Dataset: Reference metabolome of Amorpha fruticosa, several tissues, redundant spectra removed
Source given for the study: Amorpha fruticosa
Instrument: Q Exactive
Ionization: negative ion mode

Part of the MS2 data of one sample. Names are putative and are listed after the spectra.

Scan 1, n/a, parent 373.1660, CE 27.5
{"data": {"71.0503": 1, "87.0452": [4, "C4H7O2-"], "107.0504": [8, "C7H7O-"], "135.0454": [31, "C8H7O2-"], "136.0486": 2, "225.0921": [5, "C15H13O2- (C6H12O4 lost)"], "226.1000": [39, "C15H14O2-•"], "227.1039": 4, "237.0923": [7, "C16H13O2- (C5H12O4 lost)"], "238.0983": 1, "239.1086": 1, "241.1236": [61, "C16H17O2- (C5H8O4 lost)"], "242.1270": 7, "253.1228": 1, "278.1321": 1, "293.1551": [7, "C20H21O2- (CH4O4 lost)"], "294.1582": 1, "295.1344": 1, "311.1655": [9, "C20H23O3- (CH2O3 lost)"], "312.1682": 1, "329.1759": [3, "C20H25O4- (CO2 lost)"], "373.1659": [100, "C21H25O6- (precursor)"]}}
Scan 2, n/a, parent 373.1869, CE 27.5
{"data": {"55.0189": 1, "57.0345": 2, "59.0139": [100, "C2H3O2-"], "71.0139": [18, "C3H3O2-"], "73.0296": [20, "C3H5O2-"], "80.0506": 2, "83.0140": [8, "C4H3O2-"], "85.0294": [7, "C4H5O2-"], "89.0244": [6, "C3H5O3-"], "95.0139": 2, "101.0246": [15, "C4H5O3-"], "108.0456": 16, "113.0244": [11, "C5H5O3-"], "119.0353": 3, "132.0458": 11, "149.0455": 4, "153.0193": 2, "161.0456": 3, "162.0562": 2, "176.0351": 2, "197.1185": [9, "C11H17O3- (C7H12O5 lost)"], "229.1813": [8, "C13H25O3- (C5H4O5 lost)"], "241.1093": [7, "C12H17O5- (C6H12O3 lost)"], "241.1455": [5, "C13H21O4- (C5H8O4 lost)"], "253.0984": 3, "297.0884": 11, "311.1047": 2, "329.1141": 3}}
Scan 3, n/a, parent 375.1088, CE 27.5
{"data": {"57.0345": [14, "C3H5O-"], "59.0138": [23, "C2H3O2-"], "69.0346": [9, "C4H5O-"], "71.0139": [12, "C3H3O2-"], "72.9932": [6, "C2HO3-"], "83.0140": [62, "C4H3O2-"], "85.0296": [14, "C4H5O2-"], "95.0503": [10, "C6H7O-"], "97.0295": [9, "C5H5O2-"], "99.0089": [11, "C4H3O3-"], "105.0194": [97, "C3H5O4-"], "109.0297": [6, "C6H5O2-"], "111.0453": [17, "C6H7O2-"], "138.0325": 8, "139.0404": [14, "C7H7O3-"], "142.9987": [12, "C5H3O5-"], "147.0816": [13, "C10H11O-"], "173.0608": [24, "C11H9O2-"], "183.1394": 8, "225.0919": [14, "C15H13O2- (C4H6O6 lost)"], "231.1030": [11, "C14H15O3- (C5H4O5 lost)"], "243.1031": [9, "C15H15O3- (C4H4O5 lost)"], "329.1036": [8, "C18H17O6- (CH2O2 lost)"], "329.2335": 7, "331.1181": 8, "357.0974": [8, "C19H17O7- (H2O lost)"], "357.2652": 8, "375.1090": [100, "C19H19O8- (precursor)"]}}
Scan 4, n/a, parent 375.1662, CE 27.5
{"data": {"59.0138": [6, "C2H3O2-"], "71.0138": 1, "73.0295": [6, "C3H5O2-"], "75.0087": 2, "83.0502": 1, "101.0243": 1, "125.0976": [4, "C8H13O-"], "137.0243": 1, "153.1283": 1, "163.1131": 3, "165.0553": 2, "169.1231": 3, "181.1235": [21, "C11H17O2- (C6H10O7 lost)"], "182.1267": 2, "199.1341": [11, "C11H19O3- (C6H8O6 lost)"], "225.1136": 4, "243.1238": [100, "C12H19O5- (C5H8O4 lost)"], "244.1270": 8, "375.1652": [13, "C17H27O9- (precursor)"]}}
Scan 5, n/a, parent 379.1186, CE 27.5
{"data": {"79.0554": 3, "107.0503": [7, "C7H7O-"], "123.0091": 3, "148.0168": 94, "149.0200": 6, "157.0661": [16, "C11H9O-"], "159.0816": 2, "162.0323": [16, "C9H6O3-•"], "163.0403": [100, "C9H7O3-"], "164.0438": 6, "171.0451": [6, "C11H7O2-"], "175.0764": [35, "C11H11O2-"], "187.0764": [15, "C12H11O2- (C10H8O4 lost)"], "195.0453": 2, "201.0557": [18, "C12H9O3- (C10H10O3 lost)"], "211.0401": [5, "C13H7O3- (C9H12O3 lost)"], "215.0715": [87, "C13H11O3- (C9H8O3 lost)"], "216.0744": 7, "239.0351": 19, "240.0392": 3, "267.0299": 30, "268.0334": 3, "282.0534": [82, "C16H10O5-•"], "283.0565": 8, "297.0768": [62, "C17H13O5- (C5H6O lost)"], "298.0807": 9, "364.0956": 7, "379.1191": [46, "C22H19O6- (precursor)"]}}
Scan 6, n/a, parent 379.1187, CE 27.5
{"data": {"59.0137": [4, "C2H3O2-"], "61.9879": 2, "79.9580": 1, "96.9601": 2, "147.0089": 2, "157.0664": [6, "C11H9O-"], "161.0246": [2, "C9H5O3-"], "189.0169": 1, "201.0557": [5, "C12H9O3- (C10H10O3 lost)"], "215.0367": 1, "225.0923": [5, "C15H13O2- (C7H6O4 lost)"], "231.9239": 1, "235.0778": 2, "249.0918": [2, "C17H13O2- (C5H6O4 lost)"], "259.0755": 2, "277.0880": [7, "C18H13O3- (C4H6O3 lost)"], "281.0826": 2, "293.0820": [5, "C18H13O4- (C4H6O2 lost)"], "303.0682": 1, "305.0812": 5, "321.0773": [17, "C19H13O5- (C3H6O lost)"], "335.0932": [3, "C20H15O5- (C2H4O lost)"], "349.0717": [52, "C20H13O6- (C2H6 lost)"], "350.0747": 7, "363.0872": [7, "C21H15O6- (CH4 lost)"], "364.0954": [12, "C21H16O6-•"], "365.0984": 2, "379.1189": [100, "C22H19O6- (precursor)"]}}
Scan 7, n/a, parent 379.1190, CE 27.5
{"data": {"59.0138": 1, "107.0502": 4, "123.0090": 4, "138.0324": 1, "143.0505": 1, "148.0168": 100, "149.0200": 5, "157.0659": 3, "159.0455": 1, "159.0814": 1, "161.0242": 3, "162.0323": [16, "C9H6O3-•"], "163.0402": [97, "C9H7O3-"], "164.0437": 5, "171.0455": 3, "172.0534": 2, "175.0765": [17, "C11H11O2-"], "176.0793": 1, "177.0559": 1, "185.0615": 2, "187.0765": [8, "C12H11O2- (C10H8O4 lost)"], "200.0476": 2, "201.0559": 1, "215.0714": [56, "C13H11O3- (C9H8O3 lost)"], "216.0742": 4, "299.0563": 3, "364.0956": 6, "379.1187": [12, "C22H19O6- (precursor)"]}}
Scan 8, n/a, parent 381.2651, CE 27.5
{"data": {"59.0139": 2, "122.0376": 2, "153.1289": 4, "163.1129": 1, "165.1283": [5, "C11H17O-"], "170.0587": 3, "179.1079": [12, "C11H15O2-"], "181.1236": [37, "C11H17O2-"], "182.1268": 3, "195.1028": 3, "197.1184": 3, "199.1341": [100, "C11H19O3- (C11H18O2 lost)"], "200.1377": 7, "213.0924": 5, "215.1290": 1, "217.0030": 2, "241.0873": 14, "242.0905": 2, "363.2540": [5, "C22H35O4- (H2O lost)"], "381.2647": [5, "C22H37O5- (precursor)"]}}
Scan 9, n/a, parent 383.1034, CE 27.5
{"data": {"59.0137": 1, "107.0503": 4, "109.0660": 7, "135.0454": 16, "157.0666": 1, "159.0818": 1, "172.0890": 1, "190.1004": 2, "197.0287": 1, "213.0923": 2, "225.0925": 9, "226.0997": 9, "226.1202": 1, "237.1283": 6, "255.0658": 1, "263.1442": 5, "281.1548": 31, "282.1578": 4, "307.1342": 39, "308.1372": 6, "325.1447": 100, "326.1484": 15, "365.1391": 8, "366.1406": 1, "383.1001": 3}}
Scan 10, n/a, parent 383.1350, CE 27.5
{"data": {"59.0139": [26, "C2H3O2-"], "71.0137": [17, "C3H3O2-"], "72.9931": [13, "C2HO3-"], "73.0295": [7, "C3H5O2-"], "87.0087": [16, "C3H3O3-"], "103.0038": [9, "C3H3O4-"], "109.0298": [6, "C6H5O2-"], "134.0378": 7, "135.0452": [10, "C8H7O2-"], "137.0245": [15, "C7H5O3-"], "145.0299": [11, "C9H5O2-"], "146.0376": [100, "C9H6O2-•"], "147.0413": 9, "161.0242": [8, "C9H5O3-"], "161.0610": [50, "C10H9O2-"], "164.0479": 8, "175.0767": [6, "C11H11O2-"], "178.0638": 7, "179.0355": [26, "C9H7O4-"], "179.0715": [91, "C10H11O3-"], "201.0919": [6, "C13H13O2- (C5H10O7 lost)"], "203.0707": [9, "C12H11O3- (C6H12O6 lost)"], "205.0873": [12, "C12H13O3- (C6H10O6 lost)"], "233.0829": [7, "C13H13O4- (C5H10O5 lost)"], "255.1062": 9, "259.0974": [6, "C15H15O4- (C3H8O5 lost)"], "277.1078": [9, "C15H17O5- (C3H6O4 lost)"], "365.0860": 7}}
Scan 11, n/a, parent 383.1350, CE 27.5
{"data": {"59.0138": [4, "C2H3O2-"], "87.0088": [22, "C3H3O3-"], "93.0347": [6, "C6H5O-"], "97.0660": [15, "C6H9O-"], "105.0348": 2, "107.0504": [21, "C7H7O-"], "111.0455": [3, "C6H7O2-"], "112.0531": 19, "119.0501": [3, "C8H7O-"], "121.0297": [59, "C7H5O2-"], "122.0380": [12, "C7H6O2-•"], "123.0451": [2, "C7H7O2-"], "135.0454": [3, "C8H7O2-"], "137.0244": [5, "C7H5O3-"], "147.0453": [32, "C9H7O2-"], "148.0533": 6, "163.0402": [20, "C9H7O3-"], "164.0481": [10, "C9H8O3-•"], "178.0637": [7, "C10H10O3-•"], "179.0715": [7, "C10H11O3-"], "191.0351": [10, "C10H7O4- (C8H16O5 lost)"], "191.1443": [5, "C13H19O- (C5H4O8 lost)"], "192.0426": [8, "C10H8O4-•"], "201.0921": [11, "C13H13O2- (C5H10O7 lost)"], "219.1026": [2, "C13H15O3- (C5H8O6 lost)"], "323.1139": [15, "C16H19O7- (C2H4O2 lost)"], "351.1092": [10, "C17H19O8- (CH4O lost)"], "383.1348": [100, "C18H23O9- (precursor)"]}}
Scan 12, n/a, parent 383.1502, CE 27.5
{"data": {"59.0138": [5, "C2H3O2-"], "81.0347": [10, "C5H5O-"], "107.0505": [27, "C7H7O-"], "117.0348": [6, "C8H5O-"], "119.0504": [12, "C8H7O-"], "121.0298": [11, "C7H5O2-"], "134.0376": 6, "149.0610": [12, "C9H9O2-"], "151.0402": [53, "C8H7O3-"], "157.0660": [24, "C11H9O-"], "159.0454": [6, "C10H7O2-"], "175.0766": [100, "C11H11O2-"], "176.0798": 7, "181.0871": [11, "C10H13O3-"], "201.0559": [20, "C12H9O3- (C10H14O3 lost)"], "225.0923": [12, "C15H13O2- (C7H10O4 lost)"], "243.1027": [5, "C15H15O3- (C7H8O3 lost)"], "285.0414": [7, "C15H9O6- (C7H14 lost)"], "286.0486": 8, "321.1134": [49, "C20H17O4- (C2H6O2 lost)"], "322.1167": 5, "323.0928": [32, "C19H15O5- (C3H8O lost)"], "338.1152": 6, "351.1241": [18, "C21H19O5- (CH4O lost)"], "353.1402": [9, "C21H21O5- (CH2O lost)"], "365.1039": 5, "365.1462": 8, "383.1504": [59, "C22H23O6- (precursor)"]}}
Scan 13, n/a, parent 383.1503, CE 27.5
{"data": {"79.0554": [8, "C6H7-"], "81.0346": [12, "C5H5O-"], "107.0503": [29, "C7H7O-"], "117.0348": [7, "C8H5O-"], "121.0296": [11, "C7H5O2-"], "134.0374": 9, "135.0455": [5, "C8H7O2-"], "149.0609": [12, "C9H9O2-"], "151.0402": [65, "C8H7O3-"], "157.0659": [27, "C11H9O-"], "159.0451": [6, "C10H7O2-"], "175.0765": [100, "C11H11O2-"], "176.0797": 8, "181.0873": [16, "C10H13O3-"], "201.0558": [27, "C12H9O3- (C10H14O3 lost)"], "225.0923": [16, "C15H13O2- (C7H10O4 lost)"], "243.1022": [6, "C15H15O3- (C7H8O3 lost)"], "307.0978": [5, "C19H15O4- (C3H8O2 lost)"], "321.1132": [60, "C20H17O4- (C2H6O2 lost)"], "322.1170": 8, "323.0925": [39, "C19H15O5- (C3H8O lost)"], "324.0957": 6, "338.1164": 7, "351.1239": [24, "C21H19O5- (CH4O lost)"], "353.1025": [5, "C20H17O6- (C2H6 lost)"], "353.1400": [9, "C21H21O5- (CH2O lost)"], "365.1405": [6, "C22H21O5- (H2O lost)"], "383.1505": [65, "C22H23O6- (precursor)"]}}
Scan 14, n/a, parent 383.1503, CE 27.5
{"data": {"59.0139": [100, "C2H3O2-"], "61.9883": 1, "71.0141": 1, "107.0505": 2, "149.0245": 2, "161.0245": 3, "188.0840": 1, "223.0767": [6, "C15H11O2- (C7H12O4 lost)"], "224.0835": 2, "245.0962": 1, "261.1279": 2, "277.1235": 2, "279.1393": [9, "C19H19O2- (C3H4O4 lost)"], "280.1411": 1, "287.1083": 2, "305.1185": [17, "C20H17O3- (C2H6O3 lost)"], "306.1223": 2, "323.1291": [63, "C20H19O4- (C2H4O2 lost)"], "324.1323": 8, "383.1502": [86, "C22H23O6- (precursor)"]}}
Scan 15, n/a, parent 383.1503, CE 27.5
{"data": {"59.0138": [8, "C2H3O2-"], "95.0505": [8, "C6H7O-"], "107.0504": [16, "C7H7O-"], "122.0376": 7, "135.0453": [41, "C8H7O2-"], "169.0663": [5, "C12H9O-"], "171.0820": [8, "C12H11O-"], "213.0923": [36, "C14H13O2- (C8H10O4 lost)"], "223.0765": [6, "C15H11O2- (C7H12O4 lost)"], "225.0922": [47, "C15H13O2- (C7H10O4 lost)"], "226.0995": [21, "C15H14O2-•"], "251.0715": [5, "C16H11O3- (C6H12O3 lost)"], "277.1600": [12, "C20H21O- (C2H2O5 lost)"], "291.1969": 6, "293.1559": [5, "C20H21O2- (C2H2O4 lost)"], "295.1703": [100, "C20H23O2- (C2O4 lost)"], "296.1738": 15, "303.1405": 5, "307.1709": 5, "309.2074": 9, "321.1495": [58, "C21H21O3- (CH2O3 lost)"], "322.1530": 9, "339.1601": [41, "C21H23O4- (CO2 lost)"], "340.1642": 7, "347.1273": 7, "365.1392": [41, "C22H21O5- (H2O lost)"], "366.1431": 7, "383.1499": [49, "C22H23O6- (precursor)"]}}
Scan 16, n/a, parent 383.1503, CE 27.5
{"data": {"59.0138": [2, "C2H3O2-"], "67.0189": [2, "C4H3O-"], "107.0505": [10, "C7H7O-"], "122.0376": [6, "C7H6O2-•"], "131.0501": [4, "C9H7O-"], "171.0817": [3, "C12H11O-"], "175.0770": [3, "C11H11O2-"], "201.0560": [3, "C12H9O3- (C10H14O3 lost)"], "213.0923": [40, "C14H13O2- (C8H10O4 lost)"], "214.0951": 3, "225.0921": [10, "C15H13O2- (C7H10O4 lost)"], "227.1081": [4, "C15H15O2- (C7H8O4 lost)"], "239.1079": [15, "C16H15O2- (C6H8O4 lost)"], "244.0738": 2, "265.1240": [5, "C18H17O2- (C4H6O4 lost)"], "267.0297": 6, "277.1239": [11, "C19H17O2- (C3H6O4 lost)"], "279.0298": 11, "291.1396": [3, "C20H19O2- (C2H4O4 lost)"], "293.1549": [4, "C20H21O2- (C2H2O4 lost)"], "303.1393": [10, "C21H19O2- (CH4O4 lost)"], "321.1494": [3, "C21H21O3- (CH2O3 lost)"], "337.1084": [19, "C20H17O5- (C2H6O lost)"], "338.1110": 3, "339.1608": [5, "C21H23O4- (CO2 lost)"], "365.1010": 5, "365.1422": 3, "383.1504": [100, "C22H23O6- (precursor)"]}}
Scan 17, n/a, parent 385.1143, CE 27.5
{"data": {"59.0138": [13, "C2H3O2-"], "72.9931": [43, "C2HO3-"], "97.0659": [13, "C6H9O-"], "107.0506": [6, "C7H7O-"], "108.0218": [10, "C6H4O2-•"], "109.0299": [8, "C6H5O2-"], "121.0297": [46, "C7H5O2-"], "122.0383": [10, "C7H6O2-•"], "123.0455": [7, "C7H7O2-"], "135.0454": [7, "C8H7O2-"], "148.0168": 7, "153.0203": [6, "C7H5O4-"], "163.0404": [11, "C9H7O3-"], "164.0479": [5, "C9H8O3-•"], "165.0193": [6, "C8H5O4-"], "166.0275": [8, "C8H6O4-•"], "179.0352": [43, "C9H7O4-"], "180.0429": [12, "C9H8O4-•"], "207.0297": [5, "C10H7O5- (C7H14O5 lost)"], "208.0378": [5, "C10H8O5-•"], "265.0719": [5, "C13H13O6- (C4H8O4 lost)"], "277.0740": 9, "277.1046": 8, "295.0823": [15, "C14H15O7- (C3H6O3 lost)"], "305.1022": 5, "309.0973": 6, "367.1044": [7, "C17H19O9- (H2O lost)"], "385.1140": [100, "C17H21O10- (precursor)"]}}
Scan 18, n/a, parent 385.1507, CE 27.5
{"data": {"59.0139": [100, "C2H3O2-"], "60.0172": 1, "71.0141": [7, "C3H3O2-"], "73.0294": 1, "85.0298": 3, "101.0248": 3, "113.0247": 3, "148.0532": [11, "C9H8O2-•"], "161.0454": [6, "C6H9O5-"], "163.0766": [10, "C10H11O2-"]}}
Scan 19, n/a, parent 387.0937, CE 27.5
{"data": {"57.0344": [4, "C3H5O-"], "59.0139": [21, "C2H3O2-"], "69.0347": [3, "C4H5O-"], "71.0139": [26, "C3H3O2-"], "72.9932": [6, "C2HO3-"], "75.0088": [20, "C2H3O3-"], "85.0296": [28, "C4H5O2-"], "87.0088": [11, "C3H3O3-"], "89.0247": [6, "C3H5O3-"], "93.0347": [52, "C6H5O-"], "95.0139": [5, "C5H3O2-"], "99.0089": [14, "C4H3O3-"], "103.0039": [3, "C3H3O4-"], "113.0246": [29, "C5H5O3-"], "115.0040": [3, "C4H3O4-"], "117.0192": [5, "C4H5O4-"], "123.0452": 4, "137.0246": [100, "C7H5O3-"], "138.0279": 4, "175.0246": [4, "C6H7O6-"], "183.0668": 2, "211.0612": 11, "231.0512": [4, "C9H11O7- (C7H8O4 lost)"], "249.0618": [50, "C9H13O8- (C7H6O3 lost)"], "250.0649": 4, "267.0724": 55, "268.0764": 4, "387.0935": [55, "C16H19O11- (precursor)"]}}
Scan 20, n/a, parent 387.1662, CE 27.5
{"data": {"55.0188": 3, "57.0345": [5, "C3H5O-"], "58.0060": 2, "59.0138": [100, "C2H3O2-"], "71.0139": [67, "C3H3O2-"], "72.9931": 2, "73.0295": [9, "C3H5O2-"], "83.0139": [6, "C4H3O2-"], "85.0296": [31, "C4H5O2-"], "87.0090": 3, "89.0245": [29, "C3H5O3-"], "95.0140": [9, "C5H3O2-"], "99.0090": [5, "C4H3O3-"], "101.0245": [24, "C4H5O3-"], "113.0245": [54, "C5H5O3-"], "114.0281": 2, "119.0352": [10, "C4H7O4-"], "139.0765": [5, "C8H11O2-"], "143.0350": 2, "153.0196": [6, "C7H5O4-"], "153.0922": [13, "C9H13O2-"], "161.0456": [9, "C6H9O5-"], "163.1130": [15, "C11H15O-"], "168.0430": 4, "207.1026": [4, "C12H15O3- (C6H12O6 lost)"], "209.1180": 2, "243.1598": [7, "C13H23O4- (C5H4O5 lost)"], "387.1651": [69, "C18H27O9- (precursor)"]}}
Scan 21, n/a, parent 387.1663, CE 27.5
{"data": {"58.0060": 1, "59.0139": [89, "C2H3O2-"], "60.0172": 1, "71.0139": [18, "C3H3O2-"], "72.9934": 1, "73.0296": 1, "83.0139": 1, "85.0295": [4, "C4H5O2-"], "89.0245": [19, "C3H5O3-"], "93.0347": 1, "95.0141": 2, "101.0246": [12, "C4H5O3-"], "113.0246": [7, "C5H5O3-"], "119.0353": [6, "C4H7O4-"], "137.0246": 2, "163.1132": [7, "C11H15O-"], "207.1027": [14, "C12H15O3- (C6H12O6 lost)"], "208.1055": 1, "387.1663": [100, "C18H27O9- (precursor)"]}}
Scan 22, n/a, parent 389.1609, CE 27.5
{"data": {"59.0139": [8, "C2H3O2-"], "61.9883": 2, "69.8871": 4, "71.0138": [3, "C3H3O2-"], "72.9931": [2, "C2HO3-"], "87.0453": [2, "C4H7O2-"], "93.0347": [4, "C6H5O-"], "101.0246": [2, "C4H5O3-"], "107.0504": [3, "C7H7O-"], "108.0219": [15, "C6H4O2-•"], "123.0454": [9, "C7H7O2-"], "135.0455": [12, "C8H7O2-"], "167.0352": [29, "C8H7O4-"], "211.0763": [5, "C14H11O2- (C7H14O5 lost)"], "212.0843": [19, "C14H12O2-•"], "213.0887": 2, "226.0998": [16, "C15H14O2-•"], "227.1078": [41, "C15H15O2- (C6H10O5 lost)"], "228.1111": 2, "239.1073": [3, "C16H15O2- (C5H10O5 lost)"], "241.1235": [19, "C16H17O2- (C5H8O5 lost)"], "242.1271": 2, "251.1076": [3, "C17H15O2- (C4H10O5 lost)"], "254.0953": 2, "257.1185": [3, "C16H17O3- (C5H8O4 lost)"], "269.1187": [9, "C17H17O3- (C4H8O4 lost)"], "345.1703": [4, "C20H25O5- (CO2 lost)"], "389.1609": [100, "C21H25O7- (precursor)"]}}

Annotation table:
1 (373.1660): Ion C21H25O6-, likely [M-H]- of C21H26O6; structure open.
Candidates for C21H26O6 [M-H]-, with the chance of each: COc1cc(CCc2ccccc2)c(C(=O)O)c(O)c1CC(O)C(C)(C)O (in silico), p=0.11 | COc1c(CC(O)C(C)(C)O)c(O)cc(CCc2ccccc2)c1C(=O)O (in silico), p=0.06 | not listed, p=0.83
2 (373.1869): Ion C18H29O8-, likely [M-H]- of C18H30O8; structure open.
3 (375.1088): The ion is C19H19O8-.
4 (375.1662): The ion is C17H27O9-.
5 (379.1186): Ion C22H19O6-, likely [M-H]- of C22H20O6; structure open.
6 (379.1187): The ion is C22H19O6-.
7 (379.1190): The ion is C22H19O6-.
8 (381.2651): The ion is C22H37O5-.
9 (383.1034): No confident match or formula.
10 (383.1350): Ion C18H23O9-, likely [M-H]- of C18H24O9; structure open.
Candidates for C18H24O9 [M-H]-, with the chance of each: COc1cc(C=CCO)ccc1OC1OC(COC(C)=O)C(O)C(O)C1O (in silico), p=0.13 | not listed, p=0.87
11 (383.1350): The ion is C18H23O9-.
12 (383.1502): The ion is C22H23O6-.
13 (383.1503): The ion is C22H23O6-.
14 (383.1503): The ion is C22H23O6-.
15 (383.1503): The ion is C22H23O6-.
16 (383.1503): The ion is C22H23O6-.
17 (385.1143): Ion C17H21O10-, likely [M-H]- of C17H22O10; structure open.
18 (385.1507): The ion is C18H25O9-.
19 (387.0937): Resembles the [M-H]- spectrum of 6-(3-benzoyloxy-2-hydroxypropoxy)-3,4,5-trihydroxyoxane-2-carboxylic acid (O=C(OCC(O)COC1OC(C(=O)O)C(O)C(O)C1O)c1ccccc1, m/z 371.0984); the precursor differs by +O. Ion C16H19O11-, neutral C16H20O11. Most simply an extra oxygen (hydroxylated or oxidized form), position undetermined. The formula is firmer than the structure.
20 (387.1662): Ion C18H27O9-, likely [M-H]- of C18H28O9; structure open. Class: Fatty Acyls.
Candidates for C18H28O9 [M-H]-, with the chance of each: 12:4+3O fatty acyl hexoside, O=C(O)CC1CCC(=O)C1CC=CCCOC1OC(CO)C(O)C(O)C1O, p=0.30 | CC=CC(CC1C(=O)CCC1CC(=O)O)OC1OC(CO)C(O)C(O)C1O, p=0.07 | beta-Glucopyranosyl-11-hydroxyjasmonic acid, CC(C=CCC1C(=O)CCC1CC(=O)O)OC1OC(CO)C(O)C(O)C1O, p=0.05 | O=C(O)CC1CCC(=O)C1CC=CCCOC1C(CO)OC(O)C(O)C1O, p=0.04 | CCC=CCC1C(=O)CC(OC2OC(CO)C(O)C(O)C2O)C1CC(=O)O, p=0.04 | not listed, p=0.50
21 (387.1663): Ion C18H27O9-, likely [M-H]- of C18H28O9; structure open. Class: Fatty Acyls.
Candidates for C18H28O9 [M-H]-, with the chance of each: 12:4+3O fatty acyl hexoside, O=C(O)CC1CCC(=O)C1CC=CCCOC1OC(CO)C(O)C(O)C1O, p=0.30 | CC=CC(CC1C(=O)CCC1CC(=O)O)OC1OC(CO)C(O)C(O)C1O, p=0.07 | beta-Glucopyranosyl-11-hydroxyjasmonic acid, CC(C=CCC1C(=O)CCC1CC(=O)O)OC1OC(CO)C(O)C(O)C1O, p=0.05 | O=C(O)CC1CCC(=O)C1CC=CCCOC1C(CO)OC(O)C(O)C1O, p=0.04 | CCC=CCC1C(=O)CC(OC2OC(CO)C(O)C(O)C2O)C1CC(=O)O, p=0.04 | not listed, p=0.50
22 (389.1609): Ion C21H25O7-, likely [M-H]- of C21H26O7; structure open.
